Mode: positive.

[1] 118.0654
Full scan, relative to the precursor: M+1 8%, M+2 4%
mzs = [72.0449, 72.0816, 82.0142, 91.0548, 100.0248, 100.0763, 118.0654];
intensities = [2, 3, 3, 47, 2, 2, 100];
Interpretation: The ion is C8H8N+. Possibly formed in the source. (p = 0.98). It comes off at 2.0 min. CE 30.
Fragment ions: 91.0548: C7H7+; 118.0654: C8H8N+ (precursor)

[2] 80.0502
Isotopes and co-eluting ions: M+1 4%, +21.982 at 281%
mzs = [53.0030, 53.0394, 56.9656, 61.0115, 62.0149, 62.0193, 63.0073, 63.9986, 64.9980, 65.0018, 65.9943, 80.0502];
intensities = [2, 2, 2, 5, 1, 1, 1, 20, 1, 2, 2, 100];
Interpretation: Unassigned. It comes off at 2.2 min. CE 30.

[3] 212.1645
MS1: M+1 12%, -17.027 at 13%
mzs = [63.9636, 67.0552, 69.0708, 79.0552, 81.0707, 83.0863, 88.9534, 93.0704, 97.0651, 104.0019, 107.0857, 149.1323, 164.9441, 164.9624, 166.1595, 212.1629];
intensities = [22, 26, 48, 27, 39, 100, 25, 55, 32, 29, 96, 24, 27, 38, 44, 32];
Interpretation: The ion is C12H22NO2+. (p = 1.00). It comes off at 3.8 min. CE 30.
Fragment ions: 67.0552: C5H7+; 69.0708: C5H9+; 79.0552: C6H7+; 81.0707: C6H9+; 83.0863: C6H11+; 93.0704: C7H9+; 97.0651: C6H9O+; 107.0857: C8H11+; 149.1323: C11H17+; 166.1595: C11H20N+; 212.1629: C12H22NO2+ (precursor)

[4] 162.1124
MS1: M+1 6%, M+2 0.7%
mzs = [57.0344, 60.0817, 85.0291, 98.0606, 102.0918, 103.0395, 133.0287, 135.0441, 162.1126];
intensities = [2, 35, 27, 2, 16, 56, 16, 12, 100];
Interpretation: The ion is C7H16NO3+. Class: Organonitrogen compounds. (p = 1.00). It comes off at 0.8 min. CE 30.
Fragment ions: 60.0817: C3H10N+; 85.0291: C4H5O2+; 102.0918: C5H12NO+; 103.0395: C4H7O3+; 162.1126: C7H16NO3+ (precursor)

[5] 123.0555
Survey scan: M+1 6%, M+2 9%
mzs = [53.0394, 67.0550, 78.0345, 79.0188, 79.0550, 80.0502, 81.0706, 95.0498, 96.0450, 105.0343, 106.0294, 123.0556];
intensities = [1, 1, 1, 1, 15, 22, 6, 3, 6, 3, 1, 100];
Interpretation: Best structure, with high confidence: Nicotinamide, NC(=O)c1cccnc1 (C6H6N2O, [M+H]+). Class: Pyridines and derivatives. (p = 0.93). It comes off at 0.9 min. CE 30.
Chance of each structure for C6H6N2O [M+H]+: Nicotinamide, NC(=O)c1cccnc1 93%; not listed 7%
Fragment ions: 53.0394: C4H5+; 67.0550: C5H7+; 78.0345: C5H4N+; 79.0188: C5H3O+; 80.0502: C5H6N+; 96.0450: C5H6NO+; 106.0294: C6H4NO+; 123.0556: C6H7N2O+ (precursor)

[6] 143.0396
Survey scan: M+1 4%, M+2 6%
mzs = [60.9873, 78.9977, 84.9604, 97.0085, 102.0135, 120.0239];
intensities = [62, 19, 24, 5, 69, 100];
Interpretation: Unassigned. It comes off at 3.7 min. CE 30.

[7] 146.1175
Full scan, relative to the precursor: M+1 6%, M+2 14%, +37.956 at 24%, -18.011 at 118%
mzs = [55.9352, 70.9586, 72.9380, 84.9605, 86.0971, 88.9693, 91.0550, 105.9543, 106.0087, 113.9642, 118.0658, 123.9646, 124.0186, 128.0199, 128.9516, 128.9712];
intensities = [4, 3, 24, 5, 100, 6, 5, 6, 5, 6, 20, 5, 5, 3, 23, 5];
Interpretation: The ion is C7H16NO2+. Class: Carboxylic acids and derivatives. (p = 1.00). It comes off at 2.0 min. CE 30.
Fragment ions: 86.0971: C5H12N+

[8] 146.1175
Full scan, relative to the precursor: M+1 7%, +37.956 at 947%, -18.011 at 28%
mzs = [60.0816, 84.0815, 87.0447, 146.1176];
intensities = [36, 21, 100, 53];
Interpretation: The ion is C7H16NO2+. (p = 1.00). It comes off at 0.9 min. CE 30.
Fragment ions: 60.0816: C3H10N+; 84.0815: C5H10N+; 87.0447: C4H7O2+; 146.1176: C7H16NO2+ (precursor)

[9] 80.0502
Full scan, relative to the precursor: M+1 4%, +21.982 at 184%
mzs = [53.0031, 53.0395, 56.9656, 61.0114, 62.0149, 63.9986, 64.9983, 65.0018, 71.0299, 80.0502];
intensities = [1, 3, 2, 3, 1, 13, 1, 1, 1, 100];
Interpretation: No annotation. It comes off at 1.8 min. CE 30.

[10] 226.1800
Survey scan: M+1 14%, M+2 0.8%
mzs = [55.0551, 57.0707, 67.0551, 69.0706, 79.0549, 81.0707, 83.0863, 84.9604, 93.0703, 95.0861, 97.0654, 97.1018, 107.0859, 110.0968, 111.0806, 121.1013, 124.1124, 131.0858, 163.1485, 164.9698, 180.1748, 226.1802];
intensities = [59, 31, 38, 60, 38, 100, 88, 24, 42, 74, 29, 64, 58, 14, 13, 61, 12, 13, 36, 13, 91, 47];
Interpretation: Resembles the [M+H-H2O]+ spectrum of FA 13:1;O2 (m/z 227.1642); the precursor differs by +HN -O. Ion formula C13H24NO2+. Suggests O replaced by NH (such as acid to amide). Treat the relationship as a lead only. It comes off at 4.4 min. CE 30.
Fragment ions: 55.0551: C4H7+; 57.0707: C4H9+; 67.0551: C5H7+; 69.0706: C5H9+; 79.0549: C6H7+; 81.0707: C6H9+; 83.0863: C6H11+; 93.0703: C7H9+; 95.0861: C7H11+; 97.0654: C6H9O+; 97.1018: C7H13+; 107.0859: C8H11+; 110.0968: C7H12N+; 111.0806: C7H11O+; 121.1013: C9H13+; 124.1124: C8H14N+; 163.1485: C12H19+; 180.1748: C12H22N+; 226.1802: C13H24NO2+ (precursor)

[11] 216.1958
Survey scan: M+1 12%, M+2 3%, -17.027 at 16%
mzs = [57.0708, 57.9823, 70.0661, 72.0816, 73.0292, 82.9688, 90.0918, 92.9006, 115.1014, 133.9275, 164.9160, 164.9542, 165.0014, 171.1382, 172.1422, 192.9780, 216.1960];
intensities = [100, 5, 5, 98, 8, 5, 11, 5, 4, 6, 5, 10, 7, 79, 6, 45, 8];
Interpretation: Ion C12H26NO2+, likely [M+H]+ of C12H25NO2; structure open. (p = 0.98). It comes off at 3.2 min. CE 30.
Fragment ions: 57.0708: C4H9+; 70.0661: C4H8N+; 72.0816: C4H10N+; 73.0292: C3H5O2+; 90.0918: C4H12NO+; 171.1382: C10H19O2+; 216.1960: C12H26NO2+ (precursor)

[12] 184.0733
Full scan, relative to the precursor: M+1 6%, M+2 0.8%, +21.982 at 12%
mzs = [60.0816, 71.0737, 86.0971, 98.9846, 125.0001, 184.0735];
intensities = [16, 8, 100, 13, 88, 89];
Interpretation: The ion is C7H15KNO2+. This ion alone may not settle the call. (p = 0.98). It comes off at 0.8 min. CE 30.
Fragment ions: 60.0816: C3H10N+; 86.0971: C5H12N+; 98.9846: C2H4KO2+; 125.0001: C4H6KO2+; 184.0735: C7H15KNO2+ (precursor)

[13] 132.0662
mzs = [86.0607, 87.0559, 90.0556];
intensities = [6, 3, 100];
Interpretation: Ion C5H10NO3+, likely [M+H]+ of C5H9NO3; structure open. Class: Carboxylic acids and derivatives. (p = 0.99). It comes off at 0.9 min. CE 30.
Chance of each structure for C5H9NO3 [M+H]+: N-acetylalanine, CC(=O)NC(C)C(=O)O 28%; not listed 72%
Fragment ions: 86.0607: C4H8NO+; 90.0556: C3H8NO2+

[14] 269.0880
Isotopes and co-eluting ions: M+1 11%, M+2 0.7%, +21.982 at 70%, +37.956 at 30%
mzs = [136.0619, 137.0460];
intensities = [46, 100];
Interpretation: Best structure, with high confidence: Inosine, O=c1nc[nH]c2c1ncn2C1OC(CO)C(O)C1O (C10H12N4O5, [M+H]+). Class: Purine nucleosides. (p = 0.91). It comes off at 1.5 min. CE 30.
Chance of each structure for C10H12N4O5 [M+H]+: Inosine, O=c1nc[nH]c2c1ncn2C1OC(CO)C(O)C1O 91%; not listed 9%
Fragment ions: 136.0619: C4H10NO4+; 137.0460: C5H5N4O+ (piece *n1cnc2c(=O)nc[nH]c21)

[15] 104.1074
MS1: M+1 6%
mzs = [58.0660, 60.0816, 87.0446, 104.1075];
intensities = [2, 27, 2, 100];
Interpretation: Best structure, with high confidence: Choline, C[N+](C)(C)CCO (C5H14NO, [M]+). Class: Organonitrogen compounds. (p = 0.93). It comes off at 1.0 min. CE 30.
Chance of each structure for C5H14NO [M]+: Choline, C[N+](C)(C)CCO 93%; not listed 7%
Fragment ions: 58.0660: C3H8N+ dimethyliminium; 60.0816: C3H10N+ protonated trimethylamine; 104.1075: C5H14NO+ (precursor)

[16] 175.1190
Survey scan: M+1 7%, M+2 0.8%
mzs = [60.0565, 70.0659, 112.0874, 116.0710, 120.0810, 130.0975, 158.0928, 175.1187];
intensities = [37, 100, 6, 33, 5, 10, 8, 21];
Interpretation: [M+H]+, C6H14N4O2, N=C(N)NCCCC(N)C(=O)O, Arginine [level 2]. (Organic acids and derivatives > Carboxylic acids and derivatives). It comes off at 0.7 min. CE 30.
Fragment ions: 70.0659: C4H8N+; 112.0874: C5H10N3+; 116.0710: C5H10NO2+ (piece *CCCC(N)C(=O)O); 130.0975: C5H12N3O+; 158.0928: C6H12N3O2+; 175.1187: C6H15N4O2+ (precursor)

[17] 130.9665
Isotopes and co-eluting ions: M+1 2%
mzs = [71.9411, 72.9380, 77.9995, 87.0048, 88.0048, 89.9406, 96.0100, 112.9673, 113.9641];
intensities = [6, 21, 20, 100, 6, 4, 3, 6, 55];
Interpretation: Unassigned. It comes off at 4.8 min. CE 30.

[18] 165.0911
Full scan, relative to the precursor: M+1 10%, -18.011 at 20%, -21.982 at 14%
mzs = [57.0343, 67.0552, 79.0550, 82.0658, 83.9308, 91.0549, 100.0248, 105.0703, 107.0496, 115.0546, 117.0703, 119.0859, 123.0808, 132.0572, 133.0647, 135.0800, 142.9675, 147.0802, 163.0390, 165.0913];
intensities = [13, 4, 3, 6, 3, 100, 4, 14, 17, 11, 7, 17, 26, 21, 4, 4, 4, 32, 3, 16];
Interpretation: Ion C10H13O2+, likely [M+H]+ of C10H12O2; structure open. (p = 0.99). It comes off at 2.8 min. CE 30.
Chance of each structure for C10H12O2 [M+H]+: p-Methoxy coumaryl alcohol, COc1ccc(C=CCO)cc1 29%; Eugenol, C=CCc1ccc(O)c(OC)c1 8%; not listed 63%
Fragment ions: 57.0343: C3H5O+; 67.0552: C5H7+; 91.0549: C7H7+; 105.0703: C8H9+; 107.0496: C7H7O+; 115.0546: C9H7+; 117.0703: C9H9+; 119.0859: C9H11+; 123.0808: C8H11O+; 132.0572: C9H8O+•; 135.0800: C9H11O+; 147.0802: C10H11O+; 165.0913: C10H13O2+ (precursor)

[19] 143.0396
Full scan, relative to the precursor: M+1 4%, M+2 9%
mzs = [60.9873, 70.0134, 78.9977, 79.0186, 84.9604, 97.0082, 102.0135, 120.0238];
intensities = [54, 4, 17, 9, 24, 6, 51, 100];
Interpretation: Not annotated. It comes off at 4.6 min. CE 30.

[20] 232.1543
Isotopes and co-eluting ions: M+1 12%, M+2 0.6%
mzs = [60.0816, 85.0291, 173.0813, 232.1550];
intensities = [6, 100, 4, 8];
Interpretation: CAR 4:0, C11H22NO4, [M]+ (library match). The spectrum gives chain length, not branching or attachment site. (acylcarnitine). It comes off at 1.9 min. CE 30.
Fragment ions: 60.0816: C3H10N+; 85.0291: C4H5O2+; 173.0813: C8H13O4+; 232.1550: C11H22NO4+ (precursor)

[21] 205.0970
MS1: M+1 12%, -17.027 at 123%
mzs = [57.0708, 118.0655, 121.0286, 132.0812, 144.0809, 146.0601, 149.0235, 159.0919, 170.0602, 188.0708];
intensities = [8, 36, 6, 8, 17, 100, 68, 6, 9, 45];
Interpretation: Tryptophan, C11H12N2O2, [M+H]+, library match (level 2). SMILES NC(Cc1c[nH]c2ccccc12)C(=O)O. (Indoles and derivatives). It comes off at 2.0 min. CE 30.
Fragment ions: 57.0708: C4H9+; 118.0655: C8H8N+ (piece *c1c[nH]c2ccccc12); 121.0286: C7H5O2+; 132.0812: C9H10N+ (piece *Cc1c[nH]c2ccccc12); 144.0809: C10H10N+; 146.0601: C9H8NO+; 159.0919: C10H11N2+ tryptophan immonium; 170.0602: C11H8NO+; 188.0708: C11H10NO2+

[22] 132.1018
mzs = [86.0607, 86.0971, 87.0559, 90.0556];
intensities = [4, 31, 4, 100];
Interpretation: Ion C6H14NO2+, likely [M+H]+ of C6H13NO2; structure open. Class: Carboxylic acids and derivatives. (p = 0.98). It comes off at 0.9 min. CE 30.
Chance of each structure for C6H13NO2 [M+H]+: 2-(propan-2-ylamino)propanoic acid, CC(C)NC(C)C(=O)O 5%; Leucine, CC(C)CC(N)C(=O)O 5%; not listed 90%
Fragment ions: 86.0607: C4H8NO+; 86.0971: C5H12N+; 90.0556: C3H8NO2+

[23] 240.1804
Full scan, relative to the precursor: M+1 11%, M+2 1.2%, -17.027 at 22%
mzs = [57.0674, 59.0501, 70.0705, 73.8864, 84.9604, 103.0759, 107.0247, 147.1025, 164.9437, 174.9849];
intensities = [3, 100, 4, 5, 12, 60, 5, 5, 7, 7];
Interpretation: Best structure, with high confidence: Tetraglyme, COCCOCCOCCOCCOC (C10H22O5, [M+NH4]+). Class: Organooxygen compounds. (p = 0.94). It comes off at 2.5 min. CE 30.
Chance of each structure for C10H22O5 [M+NH4]+: Tetraglyme, COCCOCCOCCOCCOC 94%; not listed 6%
Fragment ions: 59.0501: C3H7O+; 103.0759: C5H11O2+ (piece *CCOCCOC); 147.1025: C7H15O3+ (piece *CCOCCOCCOC)

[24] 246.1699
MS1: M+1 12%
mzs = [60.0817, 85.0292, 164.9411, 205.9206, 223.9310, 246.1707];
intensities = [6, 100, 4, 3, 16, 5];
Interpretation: The ion is C12H24NO4+. (p = 0.94). It comes off at 2.2 min. CE 30.
Fragment ions: 60.0817: C3H10N+; 85.0292: C4H5O2+; 246.1707: C12H24NO4+ (precursor)

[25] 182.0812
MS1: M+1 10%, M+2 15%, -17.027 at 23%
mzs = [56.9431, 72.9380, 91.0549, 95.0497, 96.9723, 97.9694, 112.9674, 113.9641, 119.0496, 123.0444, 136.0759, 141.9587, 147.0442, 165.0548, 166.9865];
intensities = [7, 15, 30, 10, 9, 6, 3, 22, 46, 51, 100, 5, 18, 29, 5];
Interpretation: Neutral formula C9H11NO3 ([M+H]+); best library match Tyrosine, SMILES NC(Cc1ccc(O)cc1)C(=O)O. Compound class: Organic acids and derivatives > Carboxylic acids and derivatives. It comes off at 1.3 min. CE 30.
Fragment ions: 91.0549: C7H7+; 95.0497: C6H7O+; 119.0496: C8H7O+; 123.0444: C7H7O2+; 136.0759: C8H10NO+; 147.0442: C9H7O2+; 165.0548: C9H9O3+

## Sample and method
Organism: Homo sapiens
Instrument: Thermo Q Exactive Orbitrap
This injection: strain: 5637 bladder cancer cell line; method: positive mode, reversed phase; time: 24 h; material: cultured cells; treatment: normoxia (control); sample source: 5637 cells
Study: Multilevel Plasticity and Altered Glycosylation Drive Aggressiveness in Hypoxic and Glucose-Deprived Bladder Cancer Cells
